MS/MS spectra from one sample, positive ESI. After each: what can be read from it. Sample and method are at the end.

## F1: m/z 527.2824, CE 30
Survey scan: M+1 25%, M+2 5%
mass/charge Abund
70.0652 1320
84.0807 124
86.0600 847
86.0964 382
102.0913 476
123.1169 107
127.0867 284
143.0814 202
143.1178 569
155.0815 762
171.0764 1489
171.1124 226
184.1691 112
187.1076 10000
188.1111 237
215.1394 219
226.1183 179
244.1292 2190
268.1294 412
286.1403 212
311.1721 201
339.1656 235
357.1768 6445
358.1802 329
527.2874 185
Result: Likely formula C23H38N6O8 ([M+H]+, ion C23H39N6O8+). Estimated probability 0.98. RT = 3.2 min.
Fragment ions: 70.0652 C4H8N+; 86.0600 C4H8NO+; 102.0913 C5H12NO+; 143.1178 C7H15N2O+; 155.0815 C7H11N2O2+; 171.0764 C7H11N2O3+; 187.1076 C8H15N2O3+; 244.1292 C10H18N3O4+; 268.1294 C12H18N3O4+; 357.1768 C15H25N4O6+; 527.2874 precursor
Candidates for C23H38N6O8 [M+H]+, with the chance of each: CC(C)CC(NC(=O)CN)C(=O)N1CC(O)CC1C(=O)NCC(=O)N1CCCC1C(=O)NC(C)C(=O)O (in silico) 8%; CCC(C)C(NC(=O)CN)C(=O)N1CC(O)CC1C(=O)NCC(=O)N1CCCC1C(=O)NC(C)C(=O)O (in silico) 4%; none of these 88%

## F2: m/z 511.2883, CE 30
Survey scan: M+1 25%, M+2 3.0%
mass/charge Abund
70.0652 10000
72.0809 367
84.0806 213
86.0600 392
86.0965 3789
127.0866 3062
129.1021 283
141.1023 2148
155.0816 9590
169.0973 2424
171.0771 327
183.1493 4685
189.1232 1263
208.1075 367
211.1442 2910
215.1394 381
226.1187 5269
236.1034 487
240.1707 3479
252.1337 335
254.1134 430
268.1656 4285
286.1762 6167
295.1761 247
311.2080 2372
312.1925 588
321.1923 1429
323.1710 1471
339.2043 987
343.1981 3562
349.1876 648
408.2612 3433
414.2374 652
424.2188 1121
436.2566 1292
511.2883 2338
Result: Likely formula C23H38N6O7 ([M+H]+, ion C23H39N6O7+). Class: Polypeptides. Estimated probability 0.99. RT = 3.2 min.
Fragment ions: 70.0652 C4H8N+; 86.0965 C5H12N+; 127.0866 C6H11N2O+; 141.1023 C7H13N2O+; 155.0816 C7H11N2O2+; 169.0973 C8H13N2O2+; 183.1493 C10H19N2O+; 189.1232 C8H17N2O3+; 211.1442 C11H19N2O2+; 226.1187 C10H16N3O3+; 236.1034 C11H14N3O3+; 240.1707 C12H22N3O2+; 254.1134 C11H16N3O4+; 268.1656 C13H22N3O3+; 286.1762 C13H24N3O4+; 311.2080 C15H27N4O3+; 312.1925 C15H26N3O4+; 321.1923 C16H25N4O3+; 323.1710 C15H23N4O4+; 343.1981 C15H27N4O5+; 349.1876 C17H25N4O4+; 408.2612 C20H34N5O4+; 424.2188 C19H30N5O6+; 511.2883 precursor

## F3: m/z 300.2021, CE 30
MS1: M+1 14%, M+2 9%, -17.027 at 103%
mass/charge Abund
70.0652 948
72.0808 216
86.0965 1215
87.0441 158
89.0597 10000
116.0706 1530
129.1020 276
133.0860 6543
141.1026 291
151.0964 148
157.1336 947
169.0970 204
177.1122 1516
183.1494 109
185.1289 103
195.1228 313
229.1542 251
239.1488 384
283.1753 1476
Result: Best structure, with high confidence: Hexaethylene glycol, OCCOCCOCCOCCOCCOCCO (C12H26O7, [M+NH4]+). Class: Organooxygen compounds. Estimated probability 0.97. RT = 3.2 min.
Fragment ions: 89.0597 C4H9O2+; 133.0860 C6H13O3+; 283.1753 C12H27O7+
Candidates for C12H26O7 [M+NH4]+, with the chance of each: Hexaethylene glycol, OCCOCCOCCOCCOCCOCCO 97%; none of these 3%

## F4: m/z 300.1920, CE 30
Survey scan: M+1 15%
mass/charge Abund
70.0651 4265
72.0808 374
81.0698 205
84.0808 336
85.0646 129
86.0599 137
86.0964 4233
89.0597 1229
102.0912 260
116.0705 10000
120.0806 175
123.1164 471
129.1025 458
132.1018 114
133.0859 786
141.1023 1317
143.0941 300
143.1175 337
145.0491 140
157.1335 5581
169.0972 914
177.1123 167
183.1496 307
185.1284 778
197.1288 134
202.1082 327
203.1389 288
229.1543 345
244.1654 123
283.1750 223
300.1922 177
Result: Likely formula C14H25N3O4 ([M+H]+, ion C14H26N3O4+). Class: Carboxylic acids and derivatives. Estimated probability 0.99. RT = 3.3 min.
Fragment ions: 70.0651 C4H8N+; 86.0964 C5H12N+; 116.0705 C5H10NO2+; 123.1164 C9H15+; 129.1025 C6H13N2O+; 141.1023 C7H13N2O+; 157.1335 C8H17N2O+; 169.0972 C8H13N2O2+; 185.1284 C9H17N2O2+; 300.1922 precursor
Candidates for C14H25N3O4 [M+H]+, with the chance of each: Ala-Ile-Pro, CCC(C)C(NC(=O)C(C)N)C(=O)N1CCCC1C(=O)O 50%; Ala-Leu-Pro, CC(C)CC(NC(=O)C(C)N)C(=O)N1CCCC1C(=O)O 4%; Leu-Ala-Pro, CC(C)CC(N)C(=O)NC(C)C(=O)N1CCCC1C(=O)O 3%; none of these 43%

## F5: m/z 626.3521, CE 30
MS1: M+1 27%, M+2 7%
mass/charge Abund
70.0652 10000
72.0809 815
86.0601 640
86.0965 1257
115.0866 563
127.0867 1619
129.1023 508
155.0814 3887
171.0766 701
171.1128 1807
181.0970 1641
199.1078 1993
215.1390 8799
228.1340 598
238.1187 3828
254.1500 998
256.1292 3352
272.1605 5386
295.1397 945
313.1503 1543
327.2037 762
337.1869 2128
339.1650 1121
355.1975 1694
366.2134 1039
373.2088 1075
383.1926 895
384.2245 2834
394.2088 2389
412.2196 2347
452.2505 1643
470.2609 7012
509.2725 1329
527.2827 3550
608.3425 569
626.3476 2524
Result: Likely formula C28H47N7O9 ([M+H]+, ion C28H48N7O9+). Estimated probability 0.93. RT = 3.3 min.
Fragment ions: 70.0652 C4H8N+; 72.0809 C4H10N+; 86.0601 C4H8NO+; 86.0965 C5H12N+; 115.0866 C5H11N2O+; 127.0867 C6H11N2O+; 129.1023 C6H13N2O+; 155.0814 C7H11N2O2+; 171.0766 C7H11N2O3+; 171.1128 C8H15N2O2+; 181.0970 C9H13N2O2+; 199.1078 C9H15N2O3+; 215.1390 C10H19N2O3+; 228.1340 C10H18N3O3+; 238.1187 C11H16N3O3+; 254.1500 C12H20N3O3+; 256.1292 C11H18N3O4+; 272.1605 C12H22N3O4+; 295.1397 C13H19N4O4+; 313.1503 C13H21N4O5+; 337.1869 C16H25N4O4+; 339.1650 C14H27O9+; 355.1975 C16H27N4O5+; 366.2134 C17H28N5O4+; 373.2088 C16H29N4O6+; 383.1926 C17H27N4O6+; 384.2245 C17H30N5O5+; 394.2088 C18H28N5O5+; 412.2196 C18H30N5O6+; 452.2505 C21H34N5O6+; 470.2609 C21H36N5O7+; 509.2725 C23H37N6O7+; 527.2827 C23H39N6O8+; 626.3476 precursor

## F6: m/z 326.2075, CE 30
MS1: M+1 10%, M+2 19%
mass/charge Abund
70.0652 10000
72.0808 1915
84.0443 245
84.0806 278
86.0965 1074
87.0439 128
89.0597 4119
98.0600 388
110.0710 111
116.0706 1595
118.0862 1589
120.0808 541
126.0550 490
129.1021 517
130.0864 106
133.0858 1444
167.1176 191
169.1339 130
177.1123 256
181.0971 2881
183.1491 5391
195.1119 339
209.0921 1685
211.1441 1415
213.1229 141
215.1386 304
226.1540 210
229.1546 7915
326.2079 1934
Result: Likely formula C16H27N3O4 ([M+H]+, ion C16H28N3O4+). Estimated probability 0.91. RT = 3.3 min.
Fragment ions: 70.0652 C4H8N+; 72.0808 C4H10N+; 86.0965 C5H12N+; 116.0706 C5H10NO2+; 118.0862 C5H12NO2+; 120.0808 C8H10N+; 126.0550 C6H8NO2+; 129.1021 C6H13N2O+; 181.0971 C9H13N2O2+; 183.1491 C10H19N2O+; 209.0921 C10H13N2O3+; 211.1441 C11H19N2O2+; 229.1546 C11H21N2O3+; 326.2079 precursor
Candidates for C16H27N3O4 [M+H]+, with the chance of each: Pro-Ile-Pro, CCC(C)C(NC(=O)C1CCCN1)C(=O)N1CCCC1C(=O)O 39%; Pro-Leu-Pro, CC(C)CC(NC(=O)C1CCCN1)C(=O)N1CCCC1C(=O)O 7%; Ile-Pro-Pro, CCC(C)C(N)C(=O)N1CCCC1C(=O)N1CCCC1C(=O)O 4%; none of these 50%

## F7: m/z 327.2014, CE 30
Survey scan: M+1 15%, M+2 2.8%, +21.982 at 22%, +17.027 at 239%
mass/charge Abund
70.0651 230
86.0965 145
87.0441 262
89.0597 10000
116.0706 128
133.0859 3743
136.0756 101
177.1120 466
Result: Best structure, with high confidence: heptaethylene glycol, OCCOCCOCCOCCOCCOCCOCCO (C14H30O8, [M+H]+). Class: Organooxygen compounds. Estimated probability 0.97. RT = 3.3 min.
Fragment ions: 89.0597 C4H9O2+; 133.0859 C6H13O3+; 177.1120 C8H17O4+
Candidates for C14H30O8 [M+H]+, with the chance of each: heptaethylene glycol, OCCOCCOCCOCCOCCOCCOCCO 97%; none of these 3%

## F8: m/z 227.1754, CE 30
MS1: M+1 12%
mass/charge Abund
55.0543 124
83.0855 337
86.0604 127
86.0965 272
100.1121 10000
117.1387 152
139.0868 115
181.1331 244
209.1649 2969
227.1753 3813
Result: Composition C12H23N2O2+; not identified further. Estimated probability 1.00. RT = 3.3 min.
Fragment ions: 100.1121 C6H14N+; 209.1649 C12H21N2O+; 227.1753 precursor

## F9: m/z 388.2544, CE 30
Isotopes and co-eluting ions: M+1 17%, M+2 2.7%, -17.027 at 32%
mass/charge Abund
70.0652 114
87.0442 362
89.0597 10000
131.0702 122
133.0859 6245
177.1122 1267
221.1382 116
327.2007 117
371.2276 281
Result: Best structure, with high confidence: Octaethylene glycol, OCCOCCOCCOCCOCCOCCOCCOCCO (C16H34O9, [M+NH4]+). Class: Organooxygen compounds. Estimated probability 0.91. RT = 3.4 min.
Fragment ions: 89.0597 C4H9O2+; 133.0859 C6H13O3+; 177.1122 C8H17O4+
Candidates for C16H34O9 [M+NH4]+, with the chance of each: Octaethylene glycol, OCCOCCOCCOCCOCCOCCOCCOCCO 91%; none of these 9%

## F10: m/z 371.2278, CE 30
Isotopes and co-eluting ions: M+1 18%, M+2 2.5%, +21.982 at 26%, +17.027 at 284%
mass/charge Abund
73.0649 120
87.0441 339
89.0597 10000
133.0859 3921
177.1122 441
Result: Best structure, with high confidence: Octaethylene glycol, OCCOCCOCCOCCOCCOCCOCCOCCO (C16H34O9, [M+H]+). Class: Organooxygen compounds. Estimated probability 0.92. RT = 3.4 min.
Fragment ions: 89.0597 C4H9O2+; 133.0859 C6H13O3+; 177.1122 C8H17O4+
Candidates for C16H34O9 [M+H]+, with the chance of each: Octaethylene glycol, OCCOCCOCCOCCOCCOCCOCCOCCO 92%; none of these 8%

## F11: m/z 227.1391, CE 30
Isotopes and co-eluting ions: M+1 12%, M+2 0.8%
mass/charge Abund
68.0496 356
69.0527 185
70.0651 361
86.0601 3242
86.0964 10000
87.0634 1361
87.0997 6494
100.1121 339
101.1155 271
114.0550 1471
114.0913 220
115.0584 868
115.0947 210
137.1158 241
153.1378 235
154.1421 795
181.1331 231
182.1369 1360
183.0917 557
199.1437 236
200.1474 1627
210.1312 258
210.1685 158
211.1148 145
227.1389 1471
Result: Likely formula C11H18N2O3 ([M+H]+, ion C11H19N2O3+). Class: Carboxylic acids and derivatives. Estimated probability 0.97. RT = 3.4 min.
Fragment ions: 86.0601 C4H8NO+; 86.0964 C5H12N+; 114.0550 C5H8NO2+; 227.1389 precursor
Candidates for C11H18N2O3 [M+H]+, with the chance of each: CC(C)CC1NC(=O)C2C(O)CCN2C1=O 18%; CC(C)CC1N=C(O)C2CCC(O)N2C1=O 7%; cyclo(2-Hydroxy-Pro-Leu), CC(C)CC1NC(=O)C2(O)CCCN2C1=O 4%; cyclo(L-Leu-L-4-Hyp), CC(C)CC1NC(=O)C2CC(O)CN2C1=O 3%; none of these 68%

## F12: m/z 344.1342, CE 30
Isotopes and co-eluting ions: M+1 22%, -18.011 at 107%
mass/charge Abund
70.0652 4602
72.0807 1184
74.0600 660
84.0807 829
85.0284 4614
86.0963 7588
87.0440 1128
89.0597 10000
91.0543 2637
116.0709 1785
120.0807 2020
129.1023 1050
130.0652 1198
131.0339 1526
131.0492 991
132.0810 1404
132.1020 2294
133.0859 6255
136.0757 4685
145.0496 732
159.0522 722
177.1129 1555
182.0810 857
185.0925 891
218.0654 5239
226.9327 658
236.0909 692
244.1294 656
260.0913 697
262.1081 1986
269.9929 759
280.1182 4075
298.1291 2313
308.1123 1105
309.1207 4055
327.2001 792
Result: Composition C15H22NO8+; not identified further. Class: Carboxylic acids and derivatives. Estimated probability 0.96. RT = 3.5 min.
Fragment ions: 70.0652 C4H8N+; 72.0807 C4H10N+; 74.0600 C3H8NO+; 84.0807 C5H10N+; 85.0284 C4H5O2+; 86.0963 C5H12N+; 87.0440 C4H7O2+; 89.0597 C4H9O2+; 91.0543 C7H7+; 116.0709 C5H10NO2+; 120.0807 C8H10N+; 130.0652 C9H8N+; 131.0339 C5H7O4+; 131.0492 C9H7O+; 132.0810 C9H10N+; 132.1020 C6H14NO2+; 133.0859 C6H13O3+; 136.0757 C8H10NO+; 145.0496 C6H9O4+; 177.1129 C8H17O4+; 182.0810 C9H12NO3+; 218.0654 C8H12NO6+; 236.0909 C12H14NO4+; 260.0913 C14H14NO4+; 262.1081 C14H16NO4+; 280.1182 C14H18NO5+; 298.1291 C14H20NO6+; 308.1123 C15H18NO6+; 309.1207 C15H19NO6+•

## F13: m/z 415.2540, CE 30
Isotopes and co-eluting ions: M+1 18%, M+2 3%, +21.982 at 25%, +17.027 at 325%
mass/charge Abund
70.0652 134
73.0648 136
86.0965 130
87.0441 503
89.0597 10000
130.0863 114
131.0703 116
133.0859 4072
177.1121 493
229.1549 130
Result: Best structure, with high confidence: Nonaethylene glycol, OCCOCCOCCOCCOCCOCCOCCOCCOCCO (C18H38O10, [M+H]+). Class: Organooxygen compounds. Estimated probability 0.92. RT = 3.5 min.
Fragment ions: 87.0441 C4H7O2+; 89.0597 C4H9O2+; 133.0859 C6H13O3+; 177.1121 C8H17O4+
Candidates for C18H38O10 [M+H]+, with the chance of each: Nonaethylene glycol, OCCOCCOCCOCCOCCOCCOCCOCCOCCO 92%; none of these 8%

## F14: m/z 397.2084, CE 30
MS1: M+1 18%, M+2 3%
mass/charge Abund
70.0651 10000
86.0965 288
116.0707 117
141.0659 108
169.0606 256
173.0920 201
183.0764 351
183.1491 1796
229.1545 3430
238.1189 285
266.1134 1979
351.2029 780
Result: Likely formula C18H28N4O6 ([M+H]+, ion C18H29N4O6+). Class: Polypeptides. Estimated probability 0.91. RT = 3.5 min.
Fragment ions: 70.0651 C4H8N+; 183.1491 C10H19N2O+; 229.1545 C11H21N2O3+; 266.1134 C12H16N3O4+; 351.2029 C17H27N4O4+
Candidates for C18H28N4O6 [M+H]+, with the chance of each: CCC(C)C(NC(=O)C1CCCN1C(=O)CNC(=O)C1CCC(=O)N1)C(=O)O (in silico) 11%; CC(C)CC(NC(=O)C1CCCN1C(=O)CNC(=O)C1CCC(=O)N1)C(=O)O (in silico) 3%; none of these 86%

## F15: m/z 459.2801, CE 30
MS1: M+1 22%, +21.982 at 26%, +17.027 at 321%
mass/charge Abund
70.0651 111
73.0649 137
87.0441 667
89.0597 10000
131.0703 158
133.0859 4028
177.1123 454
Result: Best structure, with high confidence: decaethylene glycol, OCCOCCOCCOCCOCCOCCOCCOCCOCCOCCO (C20H42O11, [M+H]+). Class: Organooxygen compounds. Estimated probability 0.92. RT = 3.5 min.
Fragment ions: 87.0441 C4H7O2+; 89.0597 C4H9O2+; 133.0859 C6H13O3+; 177.1123 C8H17O4+
Candidates for C20H42O11 [M+H]+, with the chance of each: decaethylene glycol, OCCOCCOCCOCCOCCOCCOCCOCCOCCOCCO 92%; none of these 8%

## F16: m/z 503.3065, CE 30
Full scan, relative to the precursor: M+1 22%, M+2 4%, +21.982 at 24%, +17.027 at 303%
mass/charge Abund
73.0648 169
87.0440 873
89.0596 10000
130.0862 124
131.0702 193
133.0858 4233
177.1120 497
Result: Neutral formula C22H46O12 ([M+H]+); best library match undecaethylene glycol, SMILES OCCOCCOCCOCCOCCOCCOCCOCCOCCOCCOCCO. A positional isomer or stereoisomer could give the same spectrum. Class: Organooxygen compounds. RT = 3.6 min.
Fragment ions: 87.0440 C4H7O2+; 89.0596 C4H9O2+; 131.0702 C6H11O3+; 133.0858 C6H13O3+; 177.1120 C8H17O4+

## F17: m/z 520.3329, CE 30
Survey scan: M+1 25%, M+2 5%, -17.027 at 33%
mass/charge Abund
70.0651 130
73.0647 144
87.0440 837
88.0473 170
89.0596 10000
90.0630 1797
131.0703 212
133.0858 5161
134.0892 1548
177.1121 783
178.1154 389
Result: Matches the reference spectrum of undecaethylene glycol. Formula C22H46O12, ion [M+NH4]+, structure OCCOCCOCCOCCOCCOCCOCCOCCOCCOCCOCCO. Belongs to Organooxygen compounds. RT = 3.6 min.
Fragment ions: 73.0647 C4H9O+; 87.0440 C4H7O2+; 89.0596 C4H9O2+; 131.0703 C6H11O3+; 133.0858 C6H13O3+; 177.1121 C8H17O4+

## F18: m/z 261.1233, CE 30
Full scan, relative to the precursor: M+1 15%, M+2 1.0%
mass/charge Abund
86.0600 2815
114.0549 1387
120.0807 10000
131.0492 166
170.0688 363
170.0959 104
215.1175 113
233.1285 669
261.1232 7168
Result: Tentative: cyclo(Phe-4-Hyp) (C14H16N2O3, [M+H]+), O=C1NC(Cc2ccccc2)C(=O)N2CC(O)CC12, or a close isomer. The spectrum does not separate it from cyclo(-L-Phe-D-6-Hyp) (O=C1C(Cc2ccccc2)NC(=O)C2(O)CCCN12). (Organic acids and derivatives / Carboxylic acids and derivatives). RT = 3.6 min.
Fragment ions: 114.0549 C5H8NO2+; 120.0807 C8H10N+; 131.0492 C9H7O+; 215.1175 C13H15N2O+; 233.1285 C13H17N2O2+; 261.1232 precursor

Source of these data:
Organism: Lacticaseibacillus casei
Instrument: Thermo Orbitrap Exploris 120
Sample: genotype: wild type; time: 2 hours; material: bacterial cells; medium: MRS; dose: 1.5 mM; method: positive ion mode, reversed phase; treatment: hydrogen peroxide oxidative stress
Study: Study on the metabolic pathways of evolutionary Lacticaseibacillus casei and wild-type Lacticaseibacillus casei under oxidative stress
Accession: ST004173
